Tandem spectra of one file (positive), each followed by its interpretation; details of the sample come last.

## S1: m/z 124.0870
62.931 5
83.061 19 C4H7N2+ (loss of C2H3N)
84.065 5
107.061 15 C6H7N2+ (loss of NH3)
122.095 10
124.087 100 C6H10N3+ (precursor)
Annotation?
Composition C6H10N3+; not identified further. Confidence 1.00. RT = 13.1 min

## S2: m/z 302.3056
88.074 7
106.086 8
258.281 4 C16H36NO+ (loss of C2H4O)
284.294 16 C18H38NO+ (loss of H2O)
285.299 5
302.307 100 C18H40NO2+ (precursor)
Best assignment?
Composition C18H40NO2+; not identified further. Confidence 1.00. RT = 6.4 min

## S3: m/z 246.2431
88.075 7
102.093 6
106.088 4
184.205 4 C12H26N+ (loss of C2H6O2)
202.217 4 C12H28NO+ (loss of C2H4O)
228.233 16 C14H30NO+ (loss of H2O)
246.243 100 C14H32NO2+ (precursor)
Which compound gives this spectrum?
Composition C14H32NO2+; not identified further. Confidence 1.00. RT = 5.1 min

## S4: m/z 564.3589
89.060 38 C4H9O2+
133.085 100 C6H13O3+
177.107 56
547.338 42
548.325 22 C23H50NO13+ (loss of CH4)
Annotation?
Composition C24H54NO13+; not identified further. Class: Organooxygen compounds. Confidence 0.97. RT = 3.8 min

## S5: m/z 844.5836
175.132 4 C9H19O3+
184.074 32 C5H15NO4P+
185.079 3
389.253 3
563.379 3
601.518 4 C39H69O4+
844.582 100 C49H83NO8P+ (precursor)
Annotation?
Precursor ion composition C49H83NO8P+; no structure assigned. RT = 10.5 min

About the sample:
MS platform: maXis
Sample: method: C18 RP-UHPLC, positive mode, maXis Impact; run type: blank
Study: GFOP - Food - Plate12 fruit vegetable
